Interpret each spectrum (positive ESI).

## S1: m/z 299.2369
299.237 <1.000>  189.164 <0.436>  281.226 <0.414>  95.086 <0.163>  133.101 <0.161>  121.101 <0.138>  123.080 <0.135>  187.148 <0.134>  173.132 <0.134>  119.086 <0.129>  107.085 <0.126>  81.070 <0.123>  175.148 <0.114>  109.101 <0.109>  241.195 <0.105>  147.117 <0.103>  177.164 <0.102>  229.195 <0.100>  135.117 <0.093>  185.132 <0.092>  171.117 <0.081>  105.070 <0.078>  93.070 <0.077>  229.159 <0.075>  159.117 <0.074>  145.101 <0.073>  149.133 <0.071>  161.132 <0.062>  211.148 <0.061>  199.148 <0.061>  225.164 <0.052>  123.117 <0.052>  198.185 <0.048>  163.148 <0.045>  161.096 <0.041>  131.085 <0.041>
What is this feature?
Composition C21H31O+; not identified further. Likely class: Steroids and steroid derivatives. Confidence 1.00. Eluted at 300 s.
Peak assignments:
  299.237: precursor
  281.226: C21H29+ loss of H2O
  241.195: C18H25+ loss of C3H6O
  229.195: C17H25+ loss of C4H6O
  229.159: C16H21O+ loss of C5H10
  225.164: C17H21+ loss of C4H10O
  211.148: C16H19+ loss of C5H12O
  199.148: C15H19+
  189.164: C14H21+
  187.148: C14H19+
  185.132: C14H17+
  177.164: C13H21+
  175.148: C13H19+
  173.132: C13H17+
  171.117: C13H15+
  163.148: C12H19+
  161.132: C12H17+
  161.096: C11H13O+
  159.117: C12H15+
  149.133: C11H17+
  147.117: C11H15+
  145.101: C11H13+
  135.117: C10H15+
  133.101: C10H13+
  131.085: C10H11+
  123.117: C9H15+
  123.080: C8H11O+
  119.086: C9H11+
  109.101: C8H13+
  107.085: C8H11+
  105.070: C8H9+
  95.086: C7H11+
  93.070: C7H9+
  81.070: C6H9+

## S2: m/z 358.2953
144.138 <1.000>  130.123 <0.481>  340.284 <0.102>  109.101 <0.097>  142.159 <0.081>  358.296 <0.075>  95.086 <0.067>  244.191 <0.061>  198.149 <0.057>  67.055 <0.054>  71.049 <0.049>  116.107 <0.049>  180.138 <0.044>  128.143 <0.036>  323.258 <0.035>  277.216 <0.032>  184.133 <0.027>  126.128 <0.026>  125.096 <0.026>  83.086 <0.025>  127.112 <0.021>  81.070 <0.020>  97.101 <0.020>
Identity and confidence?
Ion formula probably C20H40NO4+. Confidence 0.85. Eluted at 299 s.
Peak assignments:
  358.296: precursor
  340.284: C20H38NO3+ loss of H2O
  244.191: C13H26NO3+
  198.149: C11H20NO2+
  180.138: C11H18NO+
  144.138: C8H18NO+
  142.159: C9H20N+
  130.123: C7H16NO+
  116.107: C6H14NO+
  109.101: C8H13+
  95.086: C7H11+
  71.049: C4H7O+
  67.055: C5H7+

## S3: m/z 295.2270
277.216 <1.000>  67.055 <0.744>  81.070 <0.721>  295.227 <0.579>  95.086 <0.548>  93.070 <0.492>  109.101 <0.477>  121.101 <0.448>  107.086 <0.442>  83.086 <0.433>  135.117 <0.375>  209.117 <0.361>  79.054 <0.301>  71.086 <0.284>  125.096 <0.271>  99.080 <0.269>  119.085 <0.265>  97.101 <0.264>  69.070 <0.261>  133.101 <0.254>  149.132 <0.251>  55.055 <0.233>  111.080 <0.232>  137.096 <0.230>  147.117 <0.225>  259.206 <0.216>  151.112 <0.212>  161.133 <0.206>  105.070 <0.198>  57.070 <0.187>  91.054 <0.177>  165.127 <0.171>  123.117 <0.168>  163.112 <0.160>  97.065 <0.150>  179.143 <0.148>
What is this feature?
Composition C18H31O3+; not identified further. Confidence 1.00. Eluted at 299 s.
Peak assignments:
  295.227: precursor
  277.216: C18H29O2+ loss of H2O
  259.206: C18H27O+ loss of 2 H2O
  209.117: C12H17O3+ loss of C6H14
  179.143: C12H19O+
  165.127: C11H17O+
  163.112: C11H15O+
  161.133: C12H17+
  151.112: C10H15O+
  149.132: C11H17+
  147.117: C11H15+
  137.096: C9H13O+
  135.117: C10H15+
  133.101: C10H13+
  125.096: C8H13O+
  123.117: C9H15+
  119.085: C9H11+
  111.080: C7H11O+
  109.101: C8H13+
  107.086: C8H11+
  105.070: C8H9+
  99.080: C6H11O+
  97.101: C7H13+
  97.065: C6H9O+
  95.086: C7H11+
  93.070: C7H9+
  91.054: C7H7+
  83.086: C6H11+
  81.070: C6H9+
  79.054: C6H7+
  71.086: C5H11+
  69.070: C5H9+
  67.055: C5H7+
  57.070: C4H9+
  55.055: C4H7+

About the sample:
Source given for the study: environmental samples
Mass spectrometer: Q Exactive
Method: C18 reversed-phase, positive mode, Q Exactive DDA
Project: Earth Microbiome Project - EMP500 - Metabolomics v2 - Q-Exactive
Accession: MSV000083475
